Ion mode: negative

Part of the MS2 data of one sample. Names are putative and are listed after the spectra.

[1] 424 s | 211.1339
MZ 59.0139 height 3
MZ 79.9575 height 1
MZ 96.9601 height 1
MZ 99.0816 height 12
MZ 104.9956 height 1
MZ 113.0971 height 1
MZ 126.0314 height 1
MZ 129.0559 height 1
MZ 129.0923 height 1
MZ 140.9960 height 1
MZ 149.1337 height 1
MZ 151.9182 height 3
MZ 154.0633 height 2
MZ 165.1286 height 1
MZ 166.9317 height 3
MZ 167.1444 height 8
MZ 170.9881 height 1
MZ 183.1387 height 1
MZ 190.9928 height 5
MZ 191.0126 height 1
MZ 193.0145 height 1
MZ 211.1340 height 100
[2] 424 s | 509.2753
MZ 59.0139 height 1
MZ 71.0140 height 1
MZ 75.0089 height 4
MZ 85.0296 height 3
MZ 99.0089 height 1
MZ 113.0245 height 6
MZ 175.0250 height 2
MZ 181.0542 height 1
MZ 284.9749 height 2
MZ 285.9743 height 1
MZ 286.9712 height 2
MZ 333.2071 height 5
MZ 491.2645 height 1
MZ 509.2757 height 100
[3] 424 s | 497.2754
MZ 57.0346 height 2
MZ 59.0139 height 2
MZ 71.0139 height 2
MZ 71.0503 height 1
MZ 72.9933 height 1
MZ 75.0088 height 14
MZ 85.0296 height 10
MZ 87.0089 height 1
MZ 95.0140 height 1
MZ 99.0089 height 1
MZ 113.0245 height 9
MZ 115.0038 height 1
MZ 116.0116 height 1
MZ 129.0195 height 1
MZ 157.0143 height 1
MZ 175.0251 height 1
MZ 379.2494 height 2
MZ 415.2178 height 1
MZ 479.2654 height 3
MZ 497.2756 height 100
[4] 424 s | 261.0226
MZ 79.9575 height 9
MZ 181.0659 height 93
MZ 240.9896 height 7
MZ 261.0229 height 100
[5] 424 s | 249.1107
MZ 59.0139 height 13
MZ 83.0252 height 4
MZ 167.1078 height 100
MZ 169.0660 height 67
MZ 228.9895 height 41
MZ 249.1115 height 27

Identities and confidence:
1 (211.1339): Composition C12H19O3-; not identified further. Estimated probability 0.99.
Peak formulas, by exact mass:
  59.0139 C2H3O2-
  99.0816 C6H11O-
  113.0971 C7H13O-
  129.0559 C6H9O3-
  129.0923 C7H13O2-
  149.1337 C11H17-
  154.0633 C8H10O3-•
  165.1286 C11H17O-
  167.1444 C11H19O-
  183.1387 C11H19O2-
  211.1340 precursor
2 (509.2753): C27H41O9-; most likely C27H42O9 as [M-H]-. No structure assigned. Class: Steroids and steroid derivatives. Estimated probability 0.94.
Peak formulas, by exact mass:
  59.0139 C2H3O2-
  71.0140 C3H3O2-
  75.0089 C2H3O3-
  85.0296 C4H5O2-
  99.0089 C4H3O3-
  113.0245 C5H5O3-
  175.0250 C6H7O6-
  333.2071 C20H29O4-
  491.2645 C27H39O8-
  509.2757 precursor
3 (497.2754): C26H41O9-; most likely C26H42O9 as [M-H]-. No structure assigned. Estimated probability 0.93.
Peak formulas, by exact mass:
  57.0346 C3H5O-
  59.0139 C2H3O2-
  71.0139 C3H3O2-
  71.0503 C4H7O-
  72.9933 C2HO3-
  75.0088 C2H3O3-
  85.0296 C4H5O2-
  87.0089 C3H3O3-
  95.0140 C5H3O2-
  99.0089 C4H3O3-
  113.0245 C5H5O3-
  115.0038 C4H3O4-
  129.0195 C5H5O4-
  157.0143 C6H5O5-
  175.0251 C6H7O6-
  379.2494 C22H35O5-
  479.2654 C26H39O8-
  497.2756 precursor
4 (261.0226): C13H9O4S-; most likely C13H10O4S as [M-H]-. No structure assigned. Estimated probability 0.91.
Chance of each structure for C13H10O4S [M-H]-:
  9H-fluoren-1-yl hydrogen sulfate, O=S(=O)(O)Oc1cccc2c1Cc1ccccc1-2, p=0.09
  O=S(=O)(O)Oc1ccc2c(c1)-c1ccccc1C2 (in silico), p=0.07
  9H-fluoren-2-yl hydrogen sulfate, O=S(=O)(O)Oc1ccc2c(c1)Cc1ccccc1-2, p=0.06
  9H-fluoren-4-yl hydrogen sulfate, O=S(=O)(O)Oc1cccc2c1-c1ccccc1C2 (in silico), p=0.05
  not listed, p=0.73
Peak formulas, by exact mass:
  181.0659 C13H9O-
  261.0229 precursor
5 (249.1107): No confident match or formula.
